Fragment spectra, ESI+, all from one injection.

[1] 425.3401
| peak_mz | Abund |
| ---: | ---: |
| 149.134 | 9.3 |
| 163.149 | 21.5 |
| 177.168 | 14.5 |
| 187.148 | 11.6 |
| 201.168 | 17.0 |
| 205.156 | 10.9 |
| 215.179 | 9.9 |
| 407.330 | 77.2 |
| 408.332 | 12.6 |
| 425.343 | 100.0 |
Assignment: The ion is C29H45O2+. tR 10.1 min.
Annotated peaks: 163.149 = C12H19+; 187.148 = C14H19+; 215.179 = C16H23+; 407.330 = C29H43O+; 425.343 = precursor

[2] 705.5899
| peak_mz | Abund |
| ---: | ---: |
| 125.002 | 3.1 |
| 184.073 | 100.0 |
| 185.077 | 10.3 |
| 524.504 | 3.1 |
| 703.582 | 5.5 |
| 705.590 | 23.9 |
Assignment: Lipid: SM 34:0;O2 (C39H81N2O6P, [M+H]+). tR 11.0 min.
Annotated peaks: 184.073 = C5H15NO4P+; 705.590 = precursor

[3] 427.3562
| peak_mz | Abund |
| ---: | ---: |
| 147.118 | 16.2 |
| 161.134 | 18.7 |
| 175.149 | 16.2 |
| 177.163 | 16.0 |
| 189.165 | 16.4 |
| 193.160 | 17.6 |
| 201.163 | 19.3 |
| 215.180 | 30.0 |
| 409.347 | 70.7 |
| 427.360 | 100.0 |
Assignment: The ion is C29H47O2+. tR 9.6 min.
Annotated peaks: 147.118 = C11H15+; 161.134 = C12H17+; 175.149 = C13H19+; 177.163 = C13H21+; 189.165 = C14H21+; 193.160 = C13H21O+; 201.163 = C15H21+; 215.180 = C16H23+; 409.347 = C29H45O+; 427.360 = precursor

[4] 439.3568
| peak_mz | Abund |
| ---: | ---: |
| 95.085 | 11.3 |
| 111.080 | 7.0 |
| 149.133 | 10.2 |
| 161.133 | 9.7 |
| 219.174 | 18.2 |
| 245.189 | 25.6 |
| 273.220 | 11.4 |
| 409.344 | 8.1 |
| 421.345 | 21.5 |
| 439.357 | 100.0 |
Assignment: The ion is C30H47O2+. tR 8.5 min.
Annotated peaks: 95.085 = C7H11+; 111.080 = C7H11O+; 149.133 = C11H17+; 161.133 = C12H17+; 219.174 = C15H23O+; 245.189 = C17H25O+; 273.220 = C19H29O+; 409.344 = C29H45O+; 421.345 = C30H45O+; 439.357 = precursor

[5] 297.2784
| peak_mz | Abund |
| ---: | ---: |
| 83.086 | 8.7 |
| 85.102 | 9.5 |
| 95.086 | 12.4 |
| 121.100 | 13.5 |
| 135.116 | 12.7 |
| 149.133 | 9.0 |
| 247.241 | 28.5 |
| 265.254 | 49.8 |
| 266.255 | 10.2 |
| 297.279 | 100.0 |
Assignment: The ion is C19H37O2+. tR 9.6 min.
Annotated peaks: 83.086 = C6H11+; 85.102 = C6H13+; 95.086 = C7H11+; 121.100 = C9H13+; 135.116 = C10H15+; 149.133 = C11H17+; 247.241 = C18H31+; 265.254 = C18H33O+; 297.279 = precursor

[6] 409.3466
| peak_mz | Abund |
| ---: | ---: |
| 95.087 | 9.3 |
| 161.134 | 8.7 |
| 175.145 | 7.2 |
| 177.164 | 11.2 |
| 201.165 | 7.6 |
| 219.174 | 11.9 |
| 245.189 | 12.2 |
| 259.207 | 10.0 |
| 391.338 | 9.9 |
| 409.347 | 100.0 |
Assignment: The ion is C29H45O+. Possibly an in-source product of scan 3. tR 9.7 min.
Annotated peaks: 161.134 = C12H17+; 177.164 = C13H21+; 201.165 = C15H21+; 219.174 = C15H23O+; 245.189 = C17H25O+; 259.207 = C18H27O+; 391.338 = C29H43+; 409.347 = precursor

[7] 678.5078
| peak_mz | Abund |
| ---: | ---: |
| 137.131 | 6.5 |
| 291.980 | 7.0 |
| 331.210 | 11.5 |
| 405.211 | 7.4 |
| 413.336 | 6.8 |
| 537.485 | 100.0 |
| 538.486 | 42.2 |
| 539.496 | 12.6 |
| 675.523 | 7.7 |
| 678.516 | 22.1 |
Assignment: Fragments are those of a phosphatidylethanolamine. Mass fits PE 31:0, C36H72NO8P, as [M+H]+. tR 10.1 min.
Annotated peaks: 537.485 = C34H65O4+

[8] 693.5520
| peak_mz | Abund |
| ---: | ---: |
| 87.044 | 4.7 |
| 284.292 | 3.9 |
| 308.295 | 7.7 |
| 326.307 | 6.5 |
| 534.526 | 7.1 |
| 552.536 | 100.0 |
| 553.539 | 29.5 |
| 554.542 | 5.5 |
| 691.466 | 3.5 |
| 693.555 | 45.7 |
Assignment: Lipid PE-Cer 35:0;O3 (C37H77N2O7P, [M+H]+); chains and positions are not fixed. tR 11.7 min.
Annotated peaks: 87.044 = C4H7O2+; 308.295 = C20H38NO+; 326.307 = C20H40NO2+; 534.526 = C35H68NO2+; 552.536 = C35H70NO3+; 693.555 = precursor

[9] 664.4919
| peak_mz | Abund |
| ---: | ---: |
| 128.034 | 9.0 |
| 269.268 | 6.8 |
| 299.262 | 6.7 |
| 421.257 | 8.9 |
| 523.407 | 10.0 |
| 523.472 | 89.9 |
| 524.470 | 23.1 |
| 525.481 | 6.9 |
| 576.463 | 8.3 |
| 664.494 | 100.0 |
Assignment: Fragments are those of a phosphatidylethanolamine. Mass fits PE 30:0, C35H70NO8P, as [M+H]+. tR 12.7 min.
Annotated peaks: 128.034 = C5H6NO3+; 523.472 = C33H63O4+; 524.470 = C32H62NO4+; 576.463 = C35H62NO5+; 664.494 = precursor

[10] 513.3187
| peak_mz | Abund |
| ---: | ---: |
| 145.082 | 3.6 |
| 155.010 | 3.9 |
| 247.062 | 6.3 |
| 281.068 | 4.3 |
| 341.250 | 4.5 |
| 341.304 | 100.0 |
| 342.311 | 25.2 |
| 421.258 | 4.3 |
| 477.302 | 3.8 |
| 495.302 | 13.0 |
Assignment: Lipid LPG 18:0 (C24H49O9P, [M+H]+); chains and positions are not fixed. tR 8.7 min.
Annotated peaks: 341.304 = C21H41O3+

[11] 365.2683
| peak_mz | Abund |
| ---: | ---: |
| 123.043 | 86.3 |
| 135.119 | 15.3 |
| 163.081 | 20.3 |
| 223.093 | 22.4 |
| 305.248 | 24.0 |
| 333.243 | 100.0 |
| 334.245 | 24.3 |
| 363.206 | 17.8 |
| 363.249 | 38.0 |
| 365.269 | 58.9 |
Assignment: The ion is C22H37O4+. tR 8.5 min.
Annotated peaks: 123.043 = C7H7O2+; 305.248 = C20H33O2+; 333.243 = C21H33O3+; 365.269 = precursor

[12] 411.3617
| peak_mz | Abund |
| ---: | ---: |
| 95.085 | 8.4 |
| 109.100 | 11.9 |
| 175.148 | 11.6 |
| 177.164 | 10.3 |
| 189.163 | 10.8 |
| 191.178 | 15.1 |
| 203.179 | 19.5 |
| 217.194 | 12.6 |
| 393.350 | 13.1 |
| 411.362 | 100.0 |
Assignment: The ion is C29H47O+. Class: Prenol lipids. tR 9.5 min.
Annotated peaks: 95.085 = C7H11+; 109.100 = C8H13+; 175.148 = C13H19+; 177.164 = C13H21+; 189.163 = C14H21+; 191.178 = C14H23+; 203.179 = C15H23+; 217.194 = C16H25+; 393.350 = C29H45+; 411.362 = precursor

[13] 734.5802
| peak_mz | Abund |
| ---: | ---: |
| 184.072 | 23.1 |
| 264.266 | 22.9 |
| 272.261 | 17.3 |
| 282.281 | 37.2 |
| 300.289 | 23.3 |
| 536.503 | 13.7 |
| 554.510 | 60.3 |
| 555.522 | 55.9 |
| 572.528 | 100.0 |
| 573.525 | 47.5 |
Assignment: C40H80NO10+; most likely C40H79NO10 as [M+H]+. No structure assigned. tR 11.6 min.
Annotated peaks: 272.261 = C16H34NO2+; 282.281 = C18H36NO+; 300.289 = C18H38NO2+; 536.503 = C34H66NO3+; 572.528 = C34H70NO5+; 573.525 = C38H69O3+

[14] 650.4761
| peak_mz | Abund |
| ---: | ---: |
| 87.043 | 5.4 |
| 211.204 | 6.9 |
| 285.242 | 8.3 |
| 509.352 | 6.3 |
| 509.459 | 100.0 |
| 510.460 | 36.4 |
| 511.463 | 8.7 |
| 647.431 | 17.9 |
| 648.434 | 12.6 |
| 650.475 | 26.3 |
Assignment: Level 3: PE 29:0 | C34H68NO8P | [M+H]+. tR 12.2 min.
Annotated peaks: 87.043 = C4H7O2+; 211.204 = C14H27O+; 285.242 = C17H33O3+; 509.459 = C32H61O4+; 650.475 = precursor

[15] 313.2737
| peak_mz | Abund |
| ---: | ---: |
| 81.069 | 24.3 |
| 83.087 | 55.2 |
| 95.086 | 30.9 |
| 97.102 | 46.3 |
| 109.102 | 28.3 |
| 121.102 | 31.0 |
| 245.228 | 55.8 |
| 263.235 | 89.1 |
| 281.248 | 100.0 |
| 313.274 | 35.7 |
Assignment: The ion is C19H37O3+. tR 8.8 min.
Annotated peaks: 81.069 = C6H9+; 95.086 = C7H11+; 97.102 = C7H13+; 109.102 = C8H13+; 121.102 = C9H13+; 245.228 = C18H29+; 281.248 = C18H33O2+; 313.274 = precursor

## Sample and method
Organism: Mus musculus
Mass spectrometer: Bruker impact HD (Q-TOF)
Time: embryonic day 17.5
Material: cecum
Project: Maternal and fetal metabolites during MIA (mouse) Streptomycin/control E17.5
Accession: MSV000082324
